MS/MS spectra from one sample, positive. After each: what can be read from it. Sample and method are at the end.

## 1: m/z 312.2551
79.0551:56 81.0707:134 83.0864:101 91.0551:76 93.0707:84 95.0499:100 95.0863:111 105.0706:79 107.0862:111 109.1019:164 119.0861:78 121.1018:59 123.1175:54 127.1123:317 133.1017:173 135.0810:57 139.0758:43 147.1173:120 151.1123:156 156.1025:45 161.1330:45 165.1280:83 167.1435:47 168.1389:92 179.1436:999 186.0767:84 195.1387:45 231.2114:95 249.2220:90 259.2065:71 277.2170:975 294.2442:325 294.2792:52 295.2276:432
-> Ion formula C18H34NO3+; adduct and structure open. Class: Hydroxy acids and derivatives. tR 6.3 min.
Assigned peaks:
- 79.0551 C6H7+
- 81.0707 C6H9+
- 83.0864 C6H11+
- 91.0551 C7H7+
- 93.0707 C7H9+
- 95.0499 C6H7O+
- 95.0863 C7H11+
- 105.0706 C8H9+
- 107.0862 C8H11+
- 109.1019 C8H13+
- 119.0861 C9H11+
- 121.1018 C9H13+
- 123.1175 C9H15+
- 127.1123 C8H15O+
- 133.1017 C10H13+
- 135.0810 C9H11O+
- 139.0758 C8H11O2+
- 147.1173 C11H15+
- 151.1123 C10H15O+
- 156.1025 C8H14NO2+
- 161.1330 C12H17+
- 165.1280 C11H17O+
- 167.1435 C11H19O+
- 168.1389 C10H18NO+
- 179.1436 C12H19O+
- 195.1387 C12H19O2+
- 231.2114 C17H27+
- 249.2220 C17H29O+
- 259.2065 C18H27O+
- 277.2170 C18H29O2+
- 294.2442 C18H32NO2+
- 295.2276 C18H31O3+

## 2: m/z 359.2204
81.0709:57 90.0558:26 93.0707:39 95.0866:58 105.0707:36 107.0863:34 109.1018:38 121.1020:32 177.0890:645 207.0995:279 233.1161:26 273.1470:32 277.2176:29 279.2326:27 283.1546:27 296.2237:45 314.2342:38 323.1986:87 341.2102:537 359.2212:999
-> C20H32NaO4+; most likely C20H32O4 as [M+Na]+. No structure assigned. tR 6.1 min.
Assigned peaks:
- 81.0709 C6H9+
- 93.0707 C7H9+
- 95.0866 C7H11+
- 105.0707 C8H9+
- 107.0863 C8H11+
- 109.1018 C8H13+
- 121.1020 C9H13+
- 177.0890 C9H14NaO2+
- 207.0995 C10H16NaO3+
- 233.1161 C12H18NaO3+
- 273.1470 C15H22NaO3+
- 277.2176 C18H29O2+
- 279.2326 C18H31O2+
- 341.2102 C20H30NaO3+
- 359.2212 C20H32NaO4+ precursor

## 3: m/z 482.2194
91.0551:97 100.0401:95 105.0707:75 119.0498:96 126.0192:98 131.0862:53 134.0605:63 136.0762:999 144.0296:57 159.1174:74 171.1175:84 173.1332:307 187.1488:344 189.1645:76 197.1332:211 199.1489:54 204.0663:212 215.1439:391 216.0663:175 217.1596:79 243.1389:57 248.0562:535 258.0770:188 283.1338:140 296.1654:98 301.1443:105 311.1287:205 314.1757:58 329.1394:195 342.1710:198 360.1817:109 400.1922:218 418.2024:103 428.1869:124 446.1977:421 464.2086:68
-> C27H32NO7+; most likely C27H31NO7 as [M+H]+. No structure assigned. tR 6.4 min.
Assigned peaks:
- 91.0551 C7H7+
- 100.0401 C4H6NO2+
- 105.0707 C8H9+
- 119.0498 C8H7O+
- 126.0192 C5H4NO3+
- 131.0862 C10H11+
- 134.0605 C8H8NO+
- 136.0762 C8H10NO+
- 144.0296 C5H6NO4+
- 159.1174 C12H15+
- 171.1175 C13H15+
- 173.1332 C13H17+
- 187.1488 C14H19+
- 189.1645 C14H21+
- 197.1332 C15H17+
- 199.1489 C15H19+
- 204.0663 C11H10NO3+
- 215.1439 C15H19O+
- 216.0663 C12H10NO3+
- 217.1596 C15H21O+
- 243.1389 C16H19O2+
- 248.0562 C12H10NO5+
- 258.0770 C14H12NO4+
- 283.1338 C18H19O3+
- 296.1654 C19H22NO2+
- 301.1443 C18H21O4+
- 311.1287 C19H19O4+
- 314.1757 C19H24NO3+
- 329.1394 C19H21O5+
- 342.1710 C20H24NO4+
- 360.1817 C20H26NO5+
- 400.1922 C26H26NO3+
- 418.2024 C26H28NO4+
- 428.1869 C27H26NO4+
- 446.1977 C27H28NO5+
- 464.2086 C27H30NO6+

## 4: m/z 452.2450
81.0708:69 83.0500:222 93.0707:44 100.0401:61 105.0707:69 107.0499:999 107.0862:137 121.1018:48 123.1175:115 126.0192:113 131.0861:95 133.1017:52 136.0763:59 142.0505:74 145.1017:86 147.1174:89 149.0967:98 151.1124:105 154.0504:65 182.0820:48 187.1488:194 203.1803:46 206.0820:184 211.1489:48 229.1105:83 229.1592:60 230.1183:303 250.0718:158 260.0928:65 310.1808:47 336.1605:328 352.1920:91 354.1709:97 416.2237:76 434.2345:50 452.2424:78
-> Ion formula C27H34NO5+; adduct and structure open. tR 6.3 min.
Assigned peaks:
- 81.0708 C6H9+
- 83.0500 C5H7O+
- 93.0707 C7H9+
- 100.0401 C4H6NO2+
- 105.0707 C8H9+
- 107.0499 C7H7O+
- 107.0862 C8H11+
- 121.1018 C9H13+
- 123.1175 C9H15+
- 126.0192 C5H4NO3+
- 131.0861 C10H11+
- 133.1017 C10H13+
- 136.0763 C8H10NO+
- 142.0505 C6H8NO3+
- 145.1017 C11H13+
- 147.1174 C11H15+
- 149.0967 C10H13O+
- 151.1124 C10H15O+
- 154.0504 C7H8NO3+
- 182.0820 C9H12NO3+
- 187.1488 C14H19+
- 203.1803 C15H23+
- 206.0820 C11H12NO3+
- 211.1489 C16H19+
- 229.1592 C16H21O+
- 230.1183 C14H16NO2+
- 250.0718 C12H12NO5+
- 260.0928 C14H14NO4+
- 310.1808 C20H24NO2+
- 336.1605 C21H22NO3+
- 352.1920 C22H26NO3+
- 354.1709 C21H24NO4+
- 416.2237 C27H30NO3+
- 434.2345 C27H32NO4+
- 452.2424 C27H34NO5+ precursor

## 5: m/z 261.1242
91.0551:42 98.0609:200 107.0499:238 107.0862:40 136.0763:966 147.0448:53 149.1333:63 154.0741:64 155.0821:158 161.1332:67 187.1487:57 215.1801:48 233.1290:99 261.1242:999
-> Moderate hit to cyclo(tyrosyl-prolyl), O=C1C(Cc2ccc(O)cc2)N=C(O)C2CCCN12; C14H16N2O3 as [M+H]+. The formula is firmer than the structure. Belongs to Organic acids and derivatives > Carboxylic acids and derivatives. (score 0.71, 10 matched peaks). tR 6.2 min.
Assigned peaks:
- 98.0609 C5H8NO+
- 107.0499 C7H7O+
- 136.0763 C8H10NO+
- 147.0448 C9H7O2+
- 155.0821 C7H11N2O2+
- 233.1290 C13H17N2O2+
- 261.1242 C14H17N2O3+ precursor

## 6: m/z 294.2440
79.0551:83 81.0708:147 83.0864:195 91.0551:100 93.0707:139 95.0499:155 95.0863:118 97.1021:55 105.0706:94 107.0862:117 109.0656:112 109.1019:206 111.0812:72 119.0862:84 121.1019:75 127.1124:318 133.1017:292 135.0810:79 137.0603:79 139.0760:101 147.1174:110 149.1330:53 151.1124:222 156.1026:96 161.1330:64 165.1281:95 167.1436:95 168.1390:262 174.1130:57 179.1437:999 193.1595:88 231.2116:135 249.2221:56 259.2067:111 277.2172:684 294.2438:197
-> Ion formula C18H32NO2+; adduct and structure open. tR 6.3 min.
Assigned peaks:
- 79.0551 C6H7+
- 81.0708 C6H9+
- 83.0864 C6H11+
- 91.0551 C7H7+
- 93.0707 C7H9+
- 95.0499 C6H7O+
- 95.0863 C7H11+
- 97.1021 C7H13+
- 105.0706 C8H9+
- 107.0862 C8H11+
- 109.0656 C7H9O+
- 109.1019 C8H13+
- 111.0812 C7H11O+
- 119.0862 C9H11+
- 121.1019 C9H13+
- 127.1124 C8H15O+
- 133.1017 C10H13+
- 135.0810 C9H11O+
- 137.0603 C8H9O2+
- 139.0760 C8H11O2+
- 147.1174 C11H15+
- 149.1330 C11H17+
- 151.1124 C10H15O+
- 156.1026 C8H14NO2+
- 161.1330 C12H17+
- 165.1281 C11H17O+
- 167.1436 C11H19O+
- 168.1390 C10H18NO+
- 179.1437 C12H19O+
- 193.1595 C13H21O+
- 231.2116 C17H27+
- 249.2221 C17H29O+
- 259.2067 C18H27O+
- 277.2172 C18H29O2+
- 294.2438 C18H32NO2+ precursor

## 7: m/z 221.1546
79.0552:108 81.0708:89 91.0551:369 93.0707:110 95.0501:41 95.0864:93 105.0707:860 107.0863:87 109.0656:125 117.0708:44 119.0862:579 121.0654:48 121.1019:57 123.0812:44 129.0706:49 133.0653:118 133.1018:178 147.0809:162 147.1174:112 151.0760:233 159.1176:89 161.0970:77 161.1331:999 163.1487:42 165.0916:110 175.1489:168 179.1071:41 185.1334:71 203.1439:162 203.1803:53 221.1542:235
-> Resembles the [M+H-H2O]+ spectrum of Dihydrojasmonic Acid (CCCCCC1C(=O)CCC1CC(=O)O, m/z 195.1380); the precursor differs by +C2H2. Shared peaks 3, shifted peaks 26. Ion formula C14H21O2+. Likely change: C2H2 more (two carbons and a double bond). The formula is firmer than the structure. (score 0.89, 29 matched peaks). tR 6.2 min.
Assigned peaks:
- 79.0552 C6H7+
- 81.0708 C6H9+
- 91.0551 C7H7+
- 93.0707 C7H9+
- 95.0501 C6H7O+
- 95.0864 C7H11+
- 105.0707 C8H9+
- 107.0863 C8H11+
- 109.0656 C7H9O+
- 117.0708 C9H9+
- 119.0862 C9H11+
- 121.0654 C8H9O+
- 121.1019 C9H13+
- 123.0812 C8H11O+
- 133.0653 C9H9O+
- 133.1018 C10H13+
- 147.0809 C10H11O+
- 147.1174 C11H15+
- 151.0760 C9H11O2+
- 159.1176 C12H15+
- 161.0970 C11H13O+
- 161.1331 C12H17+
- 165.0916 C10H13O2+
- 175.1489 C13H19+
- 179.1071 C11H15O2+
- 185.1334 C14H17+
- 203.1439 C14H19O+
- 221.1542 C14H21O2+ precursor

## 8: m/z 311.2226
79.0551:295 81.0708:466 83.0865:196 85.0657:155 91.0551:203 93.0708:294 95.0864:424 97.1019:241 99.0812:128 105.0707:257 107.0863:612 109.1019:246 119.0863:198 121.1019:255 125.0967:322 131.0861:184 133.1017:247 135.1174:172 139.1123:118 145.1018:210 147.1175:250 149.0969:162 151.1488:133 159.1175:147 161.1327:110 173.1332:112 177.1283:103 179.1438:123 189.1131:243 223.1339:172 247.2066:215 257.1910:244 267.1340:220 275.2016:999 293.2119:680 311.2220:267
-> Ion formula C18H31O4+; adduct and structure open. Class: Fatty Acyls. tR 6.0 min.
Assigned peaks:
- 79.0551 C6H7+
- 81.0708 C6H9+
- 83.0865 C6H11+
- 85.0657 C5H9O+
- 91.0551 C7H7+
- 93.0708 C7H9+
- 95.0864 C7H11+
- 97.1019 C7H13+
- 99.0812 C6H11O+
- 105.0707 C8H9+
- 107.0863 C8H11+
- 109.1019 C8H13+
- 119.0863 C9H11+
- 121.1019 C9H13+
- 125.0967 C8H13O+
- 131.0861 C10H11+
- 133.1017 C10H13+
- 135.1174 C10H15+
- 139.1123 C9H15O+
- 145.1018 C11H13+
- 147.1175 C11H15+
- 149.0969 C10H13O+
- 151.1488 C11H19+
- 159.1175 C12H15+
- 161.1327 C12H17+
- 177.1283 C12H17O+
- 179.1438 C12H19O+
- 189.1131 C9H17O4+
- 223.1339 C13H19O3+
- 247.2066 C17H27O+
- 257.1910 C18H25O+
- 275.2016 C18H27O2+
- 293.2119 C18H29O3+
- 311.2220 C18H31O4+ precursor

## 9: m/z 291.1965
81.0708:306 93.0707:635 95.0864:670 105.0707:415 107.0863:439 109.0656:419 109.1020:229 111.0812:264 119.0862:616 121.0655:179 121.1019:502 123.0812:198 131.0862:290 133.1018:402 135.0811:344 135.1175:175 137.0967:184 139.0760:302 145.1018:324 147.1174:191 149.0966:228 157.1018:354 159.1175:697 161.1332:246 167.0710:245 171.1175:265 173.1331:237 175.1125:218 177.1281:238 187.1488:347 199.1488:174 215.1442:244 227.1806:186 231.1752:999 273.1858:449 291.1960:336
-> Ion formula C18H27O3+; adduct and structure open. tR 6.0 min.
Assigned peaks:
- 81.0708 C6H9+
- 93.0707 C7H9+
- 95.0864 C7H11+
- 105.0707 C8H9+
- 107.0863 C8H11+
- 109.0656 C7H9O+
- 109.1020 C8H13+
- 111.0812 C7H11O+
- 119.0862 C9H11+
- 121.0655 C8H9O+
- 121.1019 C9H13+
- 123.0812 C8H11O+
- 131.0862 C10H11+
- 133.1018 C10H13+
- 135.0811 C9H11O+
- 135.1175 C10H15+
- 137.0967 C9H13O+
- 139.0760 C8H11O2+
- 145.1018 C11H13+
- 147.1174 C11H15+
- 149.0966 C10H13O+
- 157.1018 C12H13+
- 159.1175 C12H15+
- 161.1332 C12H17+
- 167.0710 C9H11O3+
- 171.1175 C13H15+
- 173.1331 C13H17+
- 175.1125 C12H15O+
- 177.1281 C12H17O+
- 187.1488 C14H19+
- 199.1488 C15H19+
- 215.1442 C15H19O+
- 227.1806 C17H23+
- 231.1752 C16H23O+
- 273.1858 C18H25O2+
- 291.1960 C18H27O3+ precursor

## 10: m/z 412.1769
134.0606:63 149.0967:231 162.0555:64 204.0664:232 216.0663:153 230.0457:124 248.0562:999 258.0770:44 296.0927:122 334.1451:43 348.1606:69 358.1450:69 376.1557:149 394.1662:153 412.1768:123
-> Ion formula C23H26NO6+; adduct and structure open. tR 6.0 min.
Assigned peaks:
- 134.0606 C8H8NO+
- 149.0967 C10H13O+
- 162.0555 C9H8NO2+
- 204.0664 C11H10NO3+
- 216.0663 C12H10NO3+
- 230.0457 C12H8NO4+
- 248.0562 C12H10NO5+
- 258.0770 C14H12NO4+
- 296.0927 C17H14NO4+
- 334.1451 C21H20NO3+
- 348.1606 C22H22NO3+
- 358.1450 C23H20NO3+
- 376.1557 C23H22NO4+
- 394.1662 C23H24NO5+
- 412.1768 C23H26NO6+ precursor

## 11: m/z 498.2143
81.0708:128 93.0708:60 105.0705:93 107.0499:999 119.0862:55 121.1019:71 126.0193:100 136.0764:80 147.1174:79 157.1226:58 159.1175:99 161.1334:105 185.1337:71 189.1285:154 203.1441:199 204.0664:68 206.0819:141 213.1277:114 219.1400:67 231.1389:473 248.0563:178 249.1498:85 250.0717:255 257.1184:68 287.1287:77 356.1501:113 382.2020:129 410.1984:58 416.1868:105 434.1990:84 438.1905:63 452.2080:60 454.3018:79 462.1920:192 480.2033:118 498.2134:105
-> Ion formula probably C27H32NO8+. tR 6.0 min.
Assigned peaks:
- 81.0708 C6H9+
- 93.0708 C7H9+
- 105.0705 C8H9+
- 107.0499 C7H7O+
- 119.0862 C9H11+
- 121.1019 C9H13+
- 126.0193 C5H4NO3+
- 136.0764 C8H10NO+
- 147.1174 C11H15+
- 157.1226 C9H17O2+
- 159.1175 C12H15+
- 161.1334 C12H17+
- 185.1337 C14H17+
- 189.1285 C13H17O+
- 203.1441 C14H19O+
- 204.0664 C11H10NO3+
- 206.0819 C11H12NO3+
- 213.1277 C15H17O+
- 219.1400 C14H19O2+
- 231.1389 C15H19O2+
- 248.0563 C12H10NO5+
- 249.1498 C15H21O3+
- 250.0717 C12H12NO5+
- 257.1184 C16H17O3+
- 287.1287 C17H19O4+
- 356.1501 C20H22NO5+
- 382.2020 C23H28NO4+
- 410.1984 C24H28NO5+
- 416.1868 C26H26NO4+
- 434.1990 C26H28NO5+
- 452.2080 C26H30NO6+
- 462.1920 C27H28NO6+
- 480.2033 C27H30NO7+
- 498.2134 C27H32NO8+ precursor

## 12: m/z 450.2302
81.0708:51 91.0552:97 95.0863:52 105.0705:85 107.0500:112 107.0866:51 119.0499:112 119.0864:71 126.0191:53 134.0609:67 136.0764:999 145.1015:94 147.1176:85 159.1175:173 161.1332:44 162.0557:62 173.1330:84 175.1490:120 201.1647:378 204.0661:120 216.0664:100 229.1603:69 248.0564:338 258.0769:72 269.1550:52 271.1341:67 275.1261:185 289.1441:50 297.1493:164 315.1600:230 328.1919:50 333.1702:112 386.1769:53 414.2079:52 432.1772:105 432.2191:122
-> Ion formula C27H32NO5+; adduct and structure open. tR 6.1 min.
Assigned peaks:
- 81.0708 C6H9+
- 91.0552 C7H7+
- 95.0863 C7H11+
- 105.0705 C8H9+
- 107.0500 C7H7O+
- 107.0866 C8H11+
- 119.0499 C8H7O+
- 119.0864 C9H11+
- 126.0191 C5H4NO3+
- 134.0609 C8H8NO+
- 136.0764 C8H10NO+
- 145.1015 C11H13+
- 147.1176 C11H15+
- 159.1175 C12H15+
- 161.1332 C12H17+
- 162.0557 C9H8NO2+
- 173.1330 C13H17+
- 175.1490 C13H19+
- 201.1647 C15H21+
- 204.0661 C11H10NO3+
- 216.0664 C12H10NO3+
- 229.1603 C16H21O+
- 248.0564 C12H10NO5+
- 258.0769 C14H12NO4+
- 269.1550 C18H21O2+
- 271.1341 C17H19O3+
- 289.1441 C17H21O4+
- 297.1493 C19H21O3+
- 315.1600 C19H23O4+
- 328.1919 C20H26NO3+
- 333.1702 C19H25O5+
- 386.1769 C25H24NO3+
- 414.2079 C27H28NO3+
- 432.2191 C27H30NO4+

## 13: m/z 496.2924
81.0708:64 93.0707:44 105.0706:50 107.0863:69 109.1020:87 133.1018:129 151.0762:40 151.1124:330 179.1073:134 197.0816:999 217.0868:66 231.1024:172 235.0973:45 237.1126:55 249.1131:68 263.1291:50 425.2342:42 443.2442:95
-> C26H42NO8+; most likely C26H38O8 as [M+NH4]+. No structure assigned. tR 6.2 min.
Assigned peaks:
- 81.0708 C6H9+
- 93.0707 C7H9+
- 105.0706 C8H9+
- 107.0863 C8H11+
- 109.1020 C8H13+
- 133.1018 C10H13+
- 151.0762 C9H11O2+
- 151.1124 C10H15O+
- 179.1073 C11H15O2+
- 197.0816 C10H13O4+
- 217.0868 C13H13O3+
- 231.1024 C14H15O3+
- 235.0973 C13H15O4+
- 237.1126 C13H17O4+
- 249.1131 C14H17O4+
- 263.1291 C15H19O4+
- 425.2342 C26H33O5+
- 443.2442 C26H35O6+

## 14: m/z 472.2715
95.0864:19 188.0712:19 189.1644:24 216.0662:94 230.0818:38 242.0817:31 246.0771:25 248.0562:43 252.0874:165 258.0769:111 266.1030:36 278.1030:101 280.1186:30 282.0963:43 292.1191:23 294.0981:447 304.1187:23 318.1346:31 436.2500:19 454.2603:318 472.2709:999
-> Ion formula C27H38NO6+; adduct and structure open. tR 6.2 min.
Assigned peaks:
- 95.0864 C7H11+
- 188.0712 C11H10NO2+
- 189.1644 C14H21+
- 216.0662 C12H10NO3+
- 230.0818 C13H12NO3+
- 242.0817 C14H12NO3+
- 246.0771 C13H12NO4+
- 248.0562 C12H10NO5+
- 252.0874 C12H14NO5+
- 258.0769 C14H12NO4+
- 266.1030 C13H16NO5+
- 278.1030 C14H16NO5+
- 280.1186 C14H18NO5+
- 292.1191 C15H18NO5+
- 294.0981 C14H16NO6+
- 304.1187 C16H18NO5+
- 318.1346 C17H20NO5+
- 436.2500 C27H34NO4+
- 454.2603 C27H36NO5+
- 472.2709 C27H38NO6+ precursor

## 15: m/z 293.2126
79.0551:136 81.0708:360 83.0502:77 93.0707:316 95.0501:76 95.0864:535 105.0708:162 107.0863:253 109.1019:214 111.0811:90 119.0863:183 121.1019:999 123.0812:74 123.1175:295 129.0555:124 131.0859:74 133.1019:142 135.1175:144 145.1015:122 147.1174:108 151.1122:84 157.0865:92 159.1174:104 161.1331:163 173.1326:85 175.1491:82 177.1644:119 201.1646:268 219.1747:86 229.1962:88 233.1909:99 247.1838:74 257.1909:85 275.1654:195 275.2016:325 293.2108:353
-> Ion formula C18H29O3+; adduct and structure open. tR 6.3 min.
Assigned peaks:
- 79.0551 C6H7+
- 81.0708 C6H9+
- 83.0502 C5H7O+
- 93.0707 C7H9+
- 95.0501 C6H7O+
- 95.0864 C7H11+
- 105.0708 C8H9+
- 107.0863 C8H11+
- 109.1019 C8H13+
- 111.0811 C7H11O+
- 119.0863 C9H11+
- 121.1019 C9H13+
- 123.0812 C8H11O+
- 123.1175 C9H15+
- 129.0555 C6H9O3+
- 131.0859 C10H11+
- 133.1019 C10H13+
- 135.1175 C10H15+
- 145.1015 C11H13+
- 147.1174 C11H15+
- 151.1122 C10H15O+
- 157.0865 C8H13O3+
- 159.1174 C12H15+
- 161.1331 C12H17+
- 173.1326 C13H17+
- 175.1491 C13H19+
- 177.1644 C13H21+
- 201.1646 C15H21+
- 219.1747 C15H23O+
- 229.1962 C17H25+
- 233.1909 C16H25O+
- 257.1909 C18H25O+
- 275.2016 C18H27O2+
- 293.2108 C18H29O3+ precursor

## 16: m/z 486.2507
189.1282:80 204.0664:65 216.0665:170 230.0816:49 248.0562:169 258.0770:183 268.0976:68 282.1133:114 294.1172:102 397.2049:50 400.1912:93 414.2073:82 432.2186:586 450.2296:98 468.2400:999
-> Ion formula C27H36NO7+; adduct and structure open. tR 6.3 min.
Assigned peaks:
- 189.1282 C13H17O+
- 204.0664 C11H10NO3+
- 216.0665 C12H10NO3+
- 230.0816 C13H12NO3+
- 248.0562 C12H10NO5+
- 258.0770 C14H12NO4+
- 268.0976 C16H14NO3+
- 282.1133 C17H16NO3+
- 414.2073 C27H28NO3+
- 432.2186 C27H30NO4+
- 450.2296 C27H32NO5+
- 468.2400 C27H34NO6+

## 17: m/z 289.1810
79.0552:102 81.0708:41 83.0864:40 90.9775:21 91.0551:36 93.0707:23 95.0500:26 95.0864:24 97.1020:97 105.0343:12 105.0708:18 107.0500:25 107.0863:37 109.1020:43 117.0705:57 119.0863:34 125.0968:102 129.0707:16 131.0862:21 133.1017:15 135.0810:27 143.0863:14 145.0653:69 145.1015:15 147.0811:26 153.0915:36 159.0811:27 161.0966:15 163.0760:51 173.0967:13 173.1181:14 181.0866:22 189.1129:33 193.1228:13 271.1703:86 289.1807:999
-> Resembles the [M+H]+ spectrum of FA 18:4;O (m/z 293.2111); the precursor differs by -H4. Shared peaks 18, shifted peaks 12. Ion C18H25O3+, neutral C18H24O3. Treat the relationship as a lead only. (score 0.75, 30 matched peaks). tR 6.2 min.
Assigned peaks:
- 79.0552 C6H7+
- 81.0708 C6H9+
- 83.0864 C6H11+
- 91.0551 C7H7+
- 93.0707 C7H9+
- 95.0500 C6H7O+
- 95.0864 C7H11+
- 97.1020 C7H13+
- 105.0708 C8H9+
- 107.0500 C7H7O+
- 107.0863 C8H11+
- 109.1020 C8H13+
- 117.0705 C9H9+
- 119.0863 C9H11+
- 125.0968 C8H13O+
- 129.0707 C10H9+
- 131.0862 C10H11+
- 133.1017 C10H13+
- 135.0810 C9H11O+
- 143.0863 C11H11+
- 145.0653 C10H9O+
- 145.1015 C11H13+
- 147.0811 C10H11O+
- 159.0811 C11H11O+
- 173.0967 C12H13O+
- 271.1703 C18H23O2+
- 289.1807 C18H25O3+ precursor

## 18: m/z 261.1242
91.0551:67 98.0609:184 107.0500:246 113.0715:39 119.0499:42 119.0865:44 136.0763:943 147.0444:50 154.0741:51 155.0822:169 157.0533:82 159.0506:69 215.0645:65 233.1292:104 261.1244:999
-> Tentative: cyclo(tyrosyl-prolyl) (C14H16N2O3, [M+H]+), O=C1C(Cc2ccc(O)cc2)N=C(O)C2CCCN12, or a close isomer. Belongs to Organic acids and derivatives > Carboxylic acids and derivatives. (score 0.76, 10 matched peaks). tR 6.1 min.
Assigned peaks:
- 98.0609 C5H8NO+
- 107.0500 C7H7O+
- 113.0715 C5H9N2O+
- 119.0499 C8H7O+
- 136.0763 C8H10NO+
- 147.0444 C9H7O2+
- 155.0822 C7H11N2O2+
- 233.1292 C13H17N2O2+
- 261.1244 C14H17N2O3+ precursor

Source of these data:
Sample origin: Epicoccum nigrum
MS platform: Q Exactive
Study design: Crude extracts of fungal and bacterial strains isolated from citrus trees under high citrus greening (HLB) pressure were profiled by LC-MS. All strains inhibited Liberibacter crescens in vitro. The design has no replicated comparison groups.
Preparation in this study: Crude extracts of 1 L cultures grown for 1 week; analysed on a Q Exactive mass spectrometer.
Time: 1 week
Material: crude extract of culture
Setting: dark
Strain: cf0051
Title: Florida Citrus Strains crude extracts - 02212020
Accession: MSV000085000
